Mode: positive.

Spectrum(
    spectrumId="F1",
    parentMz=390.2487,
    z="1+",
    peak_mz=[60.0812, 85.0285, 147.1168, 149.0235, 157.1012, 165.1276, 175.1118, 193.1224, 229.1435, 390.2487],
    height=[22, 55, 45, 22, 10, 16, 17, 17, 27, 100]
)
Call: Likely formula C19H35NO7 ([M+H]+, ion C19H36NO7+). Retention time: 2.9 min.
Fragment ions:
60.0812: C3H10N+
85.0285: C4H5O2+
147.1168: C11H15+
149.0235: C8H5O3+
157.1012: C12H13+
165.1276: C11H17O+
175.1118: C12H15O+
193.1224: C12H17O2+ loss of C7H19NO5
229.1435: C12H21O4+ loss of C7H15NO3
390.2487: C19H36NO7+ (precursor)

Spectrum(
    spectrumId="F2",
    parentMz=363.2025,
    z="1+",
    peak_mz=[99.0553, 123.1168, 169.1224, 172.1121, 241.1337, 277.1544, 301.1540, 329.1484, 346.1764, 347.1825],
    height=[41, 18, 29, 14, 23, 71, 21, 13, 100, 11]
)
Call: Ion formula probably C18H27N4O4+. Retention time: 2.9 min.
Fragment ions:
99.0553: C4H7N2O+
123.1168: C9H15+
169.1224: C10H17O2+ loss of C8H10N4O2
172.1121: C12H14N+ loss of C6H13N3O4
241.1337: C15H17N2O+ loss of C3H10N2O3
277.1544: C15H21N2O3+ loss of C3H6N2O
301.1540: C17H21N2O3+ loss of CH6N2O
346.1764: C18H24N3O4+ loss of NH3

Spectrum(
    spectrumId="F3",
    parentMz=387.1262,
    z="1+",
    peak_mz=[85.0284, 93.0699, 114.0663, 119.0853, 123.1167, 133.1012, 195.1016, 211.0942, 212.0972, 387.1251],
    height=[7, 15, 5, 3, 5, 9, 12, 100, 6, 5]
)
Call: Likely formula C15H24O10 ([M+Na]+, ion C15H24NaO10+). Another ion of the same compound would help confirm this. Retention time: 2.7 min.
Fragment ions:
85.0284: C4H5O2+
93.0699: C7H9+
123.1167: C9H15+
133.1012: C10H13+
195.1016: C11H15O3+ loss of C4H9NaO7
211.0942: C9H16NaO4+ loss of C6H8O6
387.1251: C15H24NaO10+ (precursor)

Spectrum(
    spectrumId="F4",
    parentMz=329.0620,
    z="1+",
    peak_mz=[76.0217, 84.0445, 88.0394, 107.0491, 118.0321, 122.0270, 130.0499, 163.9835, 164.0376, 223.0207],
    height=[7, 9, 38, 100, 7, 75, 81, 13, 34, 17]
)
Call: Likely formula C13H16N2O4S2 ([M+H]+, ion C13H17N2O4S2+). Retention time: 3.2 min.
Fragment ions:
76.0217: C2H6NS+
84.0445: C4H6NO+
88.0394: C3H6NO2+
107.0491: C7H7O+
118.0321: C4H8NOS+
122.0270: C3H8NO2S+
130.0499: C5H8NO3+ loss of C8H9NOS2
163.9835: C4H6NO2S2+ loss of C9H11NO2
164.0376: C5H10NO3S+ loss of C8H7NOS
223.0207: C6H11N2O3S2+ loss of C7H6O

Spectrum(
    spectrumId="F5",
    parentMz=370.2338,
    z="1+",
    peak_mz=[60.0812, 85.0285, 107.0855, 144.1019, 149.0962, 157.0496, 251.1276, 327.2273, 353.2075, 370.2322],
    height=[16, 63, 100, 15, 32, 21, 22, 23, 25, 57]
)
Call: C18H32N3O5+ fits the precursor and fragments; [M+H]+ of C18H31N3O5. Structure not assigned. Retention time: 2.7 min.
Fragment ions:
60.0812: C3H10N+
85.0285: C4H5O2+
107.0855: C8H11+
144.1019: C7H14NO2+
149.0962: C10H13O+
157.0496: C7H9O4+
251.1276: C14H19O4+ loss of C4H13N3O
327.2273: C17H31N2O4+ loss of HNCO
353.2075: C18H29N2O5+ loss of NH3
370.2322: C18H32N3O5+ (precursor)

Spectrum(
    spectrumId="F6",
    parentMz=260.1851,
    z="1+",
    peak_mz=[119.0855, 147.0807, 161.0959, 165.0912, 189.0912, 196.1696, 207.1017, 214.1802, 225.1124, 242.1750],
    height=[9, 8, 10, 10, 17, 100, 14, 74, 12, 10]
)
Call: Ion formula C13H26NO4+; adduct and structure open. Retention time: 3.2 min.
Fragment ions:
119.0855: C9H11+ loss of C4H15NO4
147.0807: C10H11O+ loss of C3H15NO3
161.0959: C11H13O+ loss of C2H13NO3
165.0912: C10H13O2+ loss of C3H13NO2
196.1696: C12H22NO+ loss of CH2O2 + H2O
214.1802: C12H24NO2+ loss of CH2O2
242.1750: C13H24NO3+ loss of H2O

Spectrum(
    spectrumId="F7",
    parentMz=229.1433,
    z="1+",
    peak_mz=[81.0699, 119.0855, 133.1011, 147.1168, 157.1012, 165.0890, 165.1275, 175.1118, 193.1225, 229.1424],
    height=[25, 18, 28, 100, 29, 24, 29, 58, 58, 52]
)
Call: Best formula C12H20O4 as [M+H]+; not identified further. Retention time: 3.2 min.
Fragment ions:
81.0699: C6H9+ loss of C6H12O4
119.0855: C9H11+ loss of C3H10O4
133.1011: C10H13+ loss of C2H8O4
147.1168: C11H15+ loss of CH6O4
157.1012: C12H13+ loss of H8O4
165.1275: C11H17O+ loss of CH2O2 + H2O
175.1118: C12H15O+ loss of 3 H2O
193.1225: C12H17O2+ loss of 2 H2O
229.1424: C12H21O4+ (precursor)

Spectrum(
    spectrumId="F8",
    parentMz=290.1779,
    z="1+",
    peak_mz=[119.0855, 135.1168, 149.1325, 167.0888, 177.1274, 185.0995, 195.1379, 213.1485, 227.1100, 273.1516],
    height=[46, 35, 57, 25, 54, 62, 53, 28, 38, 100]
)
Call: Ion formula probably C14H28NO3S+. Retention time: 3.4 min.
Fragment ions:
119.0855: C9H11+ loss of C5H17NO3S
135.1168: C10H15+ loss of C4H13NO3S
149.1325: C11H17+ loss of C3H11NO3S
177.1274: C12H17O+ loss of C2H11NO2S
185.0995: C10H17OS+ loss of C4H11NO2
195.1379: C12H19O2+ loss of C2H9NOS
213.1485: C12H21O3+ loss of C2H7NS
227.1100: C12H19O2S+ loss of C2H9NO
273.1516: C14H25O3S+ loss of NH3

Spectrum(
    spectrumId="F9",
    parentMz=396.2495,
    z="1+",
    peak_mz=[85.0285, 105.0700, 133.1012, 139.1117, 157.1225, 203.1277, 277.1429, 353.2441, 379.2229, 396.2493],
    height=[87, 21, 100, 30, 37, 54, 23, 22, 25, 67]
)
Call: Level 4: C20H33N3O5 | [M+H]+. Retention time: 3.1 min.
Fragment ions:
85.0285: C4H5O2+
105.0700: C8H9+
133.1012: C10H13+
139.1117: C9H15O+
157.1225: C9H17O2+
203.1277: C10H19O4+ loss of C10H15N3O
277.1429: C16H21O4+ loss of C4H13N3O
353.2441: C19H33N2O4+ loss of HNCO
379.2229: C20H31N2O5+ loss of NH3
396.2493: C20H34N3O5+ (precursor)

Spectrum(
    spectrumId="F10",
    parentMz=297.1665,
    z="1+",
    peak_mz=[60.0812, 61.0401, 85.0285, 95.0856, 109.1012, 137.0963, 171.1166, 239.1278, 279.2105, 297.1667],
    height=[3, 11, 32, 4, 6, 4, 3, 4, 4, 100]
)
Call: Likely formula C14H26O5 ([M+Na]+, ion C14H26NaO5+). Another ion of the same compound would help confirm this. Retention time: 3.5 min.
Fragment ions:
85.0285: C4H5O2+
95.0856: C7H11+
109.1012: C8H13+ loss of C6H13NaO5
137.0963: C9H13O+ loss of C5H13NaO4
171.1166: C13H15+ loss of CH11NaO5
297.1667: C14H26NaO5+ (precursor)

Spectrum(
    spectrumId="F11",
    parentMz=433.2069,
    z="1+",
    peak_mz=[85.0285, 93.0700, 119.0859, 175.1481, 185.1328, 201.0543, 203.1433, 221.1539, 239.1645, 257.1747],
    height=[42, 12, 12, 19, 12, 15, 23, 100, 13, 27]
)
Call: Likely formula C20H32O10 ([M+H]+, ion C20H33O10+). Retention time: 3.5 min.
Fragment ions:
85.0285: C4H5O2+
93.0700: C7H9+
119.0859: C9H11+
175.1481: C13H19+
185.1328: C14H17+
201.0543: C12H9O3+
203.1433: C14H19O+
221.1539: C14H21O2+
239.1645: C14H23O3+ loss of C6H10O7
257.1747: C14H25O4+ loss of C6H8O6

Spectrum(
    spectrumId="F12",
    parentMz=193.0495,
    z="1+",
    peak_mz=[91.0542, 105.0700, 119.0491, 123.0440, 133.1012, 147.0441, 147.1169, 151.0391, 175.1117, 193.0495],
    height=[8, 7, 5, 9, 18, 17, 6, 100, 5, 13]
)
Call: Likely formula C10H8O4 ([M+H]+, ion C10H9O4+). Retention time: 3.0 min.
Fragment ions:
91.0542: C7H7+ loss of C3H2O4
105.0700: C8H9+ loss of C2O4
119.0491: C8H7O+ loss of C2H2O3
123.0440: C7H7O2+ loss of C3H2O2
147.0441: C9H7O2+ loss of CH2O2
151.0391: C8H7O3+ loss of C2H2O
193.0495: C10H9O4+ (precursor)

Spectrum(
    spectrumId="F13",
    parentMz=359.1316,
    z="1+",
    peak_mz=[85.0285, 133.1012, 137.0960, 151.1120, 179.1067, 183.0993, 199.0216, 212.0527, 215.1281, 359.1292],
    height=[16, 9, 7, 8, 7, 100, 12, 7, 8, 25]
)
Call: Likely formula C14H24O9 ([M+Na]+, ion C14H24NaO9+). Retention time: 2.9 min.
Fragment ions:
85.0285: C4H5O2+
133.1012: C10H13+
137.0960: C9H13O+
151.1120: C10H15O+
179.1067: C11H15O2+ loss of C3H9NaO7
183.0993: C8H16NaO3+ loss of C6H8O6
199.0216: C6H8NaO6+ loss of C8H16O3
215.1281: C11H19O4+ loss of C3H5NaO5
359.1292: C14H24NaO9+ (precursor)

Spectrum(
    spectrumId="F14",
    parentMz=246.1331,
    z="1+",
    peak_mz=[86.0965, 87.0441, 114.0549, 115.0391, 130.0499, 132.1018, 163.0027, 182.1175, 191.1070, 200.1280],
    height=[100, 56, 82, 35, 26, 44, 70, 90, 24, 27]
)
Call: Likely formula C11H19NO5 ([M+H]+, ion C11H20NO5+). Retention time: 2.7 min.
Fragment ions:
86.0965: C5H12N+ loss of C6H8O5
87.0441: C4H7O2+ loss of C7H13NO3
114.0549: C5H8NO2+ loss of C6H12O3
115.0391: C5H7O3+ loss of C6H13NO2
130.0499: C5H8NO3+ loss of C6H12O2
132.1018: C6H14NO2+ loss of C5H6O3
182.1175: C10H16NO2+ loss of CH2O2 + H2O
200.1280: C10H18NO3+ loss of CH2O2
Ranked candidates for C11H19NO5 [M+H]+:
0.16 2-(4-carboxybutanoylamino)-3-methylpentanoic acid, CCC(C)C(NC(=O)CCCC(=O)O)C(=O)O
0.84 other

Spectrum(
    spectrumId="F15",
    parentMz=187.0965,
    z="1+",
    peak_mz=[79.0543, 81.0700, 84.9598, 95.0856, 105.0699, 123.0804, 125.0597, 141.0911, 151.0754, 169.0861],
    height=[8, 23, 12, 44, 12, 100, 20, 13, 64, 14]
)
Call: Likely formula C9H14O4 ([M+H]+, ion C9H15O4+). Retention time: 2.8 min.
Fragment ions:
79.0543: C6H7+ loss of C3H8O4
81.0700: C6H9+ loss of C3H6O4
95.0856: C7H11+ loss of C2H4O4
105.0699: C8H9+ loss of CH6O4
123.0804: C8H11O+ loss of CH2O2 + H2O
125.0597: C7H9O2+ loss of C2H6O2
141.0911: C8H13O2+ loss of CH2O2
151.0754: C9H11O2+ loss of 2 H2O
169.0861: C9H13O3+ loss of H2O

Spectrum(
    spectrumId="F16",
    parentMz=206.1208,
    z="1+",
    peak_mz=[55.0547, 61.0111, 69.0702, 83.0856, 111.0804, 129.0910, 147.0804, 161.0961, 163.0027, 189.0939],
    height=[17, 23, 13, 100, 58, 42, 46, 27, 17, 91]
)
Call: Ion formula probably C9H20NO2S+. Retention time: 2.7 min.
Fragment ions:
55.0547: C4H7+ loss of C5H13NO2S
61.0111: C2H5S+ loss of C7H15NO2
69.0702: C5H9+ loss of C4H11NO2S
83.0856: C6H11+ loss of C3H9NO2S
111.0804: C7H11O+ loss of C2H9NOS
129.0910: C7H13O2+ loss of C2H7NS
189.0939: C9H17O2S+ loss of NH3

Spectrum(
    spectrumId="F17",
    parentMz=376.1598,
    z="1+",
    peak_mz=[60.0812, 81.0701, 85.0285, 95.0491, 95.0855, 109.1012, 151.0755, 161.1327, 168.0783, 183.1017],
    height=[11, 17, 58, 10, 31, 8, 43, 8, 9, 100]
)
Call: Ion formula C16H26NO9+; adduct and structure open. Retention time: 3.3 min.
Fragment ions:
81.0701: C6H9+
85.0285: C4H5O2+
95.0491: C6H7O+
95.0855: C7H11+
109.1012: C8H13+
151.0755: C9H11O2+
161.1327: C12H17+
183.1017: C10H15O3+ loss of C6H11NO6

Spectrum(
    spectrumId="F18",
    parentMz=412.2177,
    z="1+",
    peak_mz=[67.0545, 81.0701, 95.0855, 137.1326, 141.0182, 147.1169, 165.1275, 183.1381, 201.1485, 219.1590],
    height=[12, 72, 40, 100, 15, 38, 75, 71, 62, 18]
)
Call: Likely formula C17H30O10 ([M+NH4]+, ion C17H34NO10+). Likely class: Fatty Acyls. Retention time: 3.0 min.
Fragment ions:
67.0545: C5H7+
81.0701: C6H9+
95.0855: C7H11+
137.1326: C10H17+
141.0182: C6H5O4+
147.1169: C11H15+
165.1275: C11H17O+
183.1381: C11H19O2+
201.1485: C11H21O3+
219.1590: C11H23O4+ loss of C6H11NO6

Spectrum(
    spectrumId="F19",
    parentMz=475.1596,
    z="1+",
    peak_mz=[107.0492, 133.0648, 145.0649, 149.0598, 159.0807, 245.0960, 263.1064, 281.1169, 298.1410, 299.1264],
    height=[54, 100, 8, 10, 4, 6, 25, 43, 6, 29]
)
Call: Likely formula C24H26O10 ([M+H]+, ion C24H27O10+). Likely class: Lignan glycosides. Retention time: 3.5 min.
Fragment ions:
107.0492: C7H7O+
133.0648: C9H9O+
145.0649: C10H9O+
149.0598: C9H9O2+
159.0807: C11H11O+
245.0960: C18H13O+
263.1064: C18H15O2+
281.1169: C18H17O3+ loss of C6H10O7
299.1264: C18H19O4+ loss of C6H8O6
Ranked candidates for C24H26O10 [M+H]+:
0.36 Enterolactone 3''-glucuronide, O=C1OCC(Cc2cccc(OC3OC(C(=O)O)C(O)C(O)C3O)c2)C1Cc1cccc(O)c1
0.32 Enterolactone 3'-glucuronide, O=C1OCC(Cc2cccc(O)c2)C1Cc1cccc(OC2OC(C(=O)O)C(O)C(O)C2O)c1
0.32 other

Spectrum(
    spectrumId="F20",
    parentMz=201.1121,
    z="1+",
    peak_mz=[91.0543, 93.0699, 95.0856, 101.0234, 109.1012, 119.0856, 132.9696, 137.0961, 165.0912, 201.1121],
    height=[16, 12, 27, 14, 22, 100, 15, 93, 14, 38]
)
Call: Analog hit: Azelaic acid | O=C(O)CCCCCCCC(=O)O | [M+H]+ | delta +12.0000 | +C. So [M+H]+ of C10H16O4. Treat the relationship as a lead only. Retention time: 3.0 min.
Fragment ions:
91.0543: C7H7+ loss of C3H10O4
93.0699: C7H9+ loss of C3H8O4
95.0856: C7H11+ loss of C3H6O4
109.1012: C8H13+ loss of C2H4O4
119.0856: C9H11+ loss of CH6O4
137.0961: C9H13O+ loss of CH2O2 + H2O
165.0912: C10H13O2+ loss of 2 H2O
201.1121: C10H17O4+ (precursor)

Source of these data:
Organism or sample type: Homo sapiens
Acquired on: Q Exactive
Study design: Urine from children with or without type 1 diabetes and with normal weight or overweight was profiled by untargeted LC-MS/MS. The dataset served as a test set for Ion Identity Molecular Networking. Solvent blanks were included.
Material: urine
Method: C18 RP-UHPLC, positive mode, Q Exactive
Clinical group: type 1 diabetes, overweight
Data set: IIN - Seed Urine Data
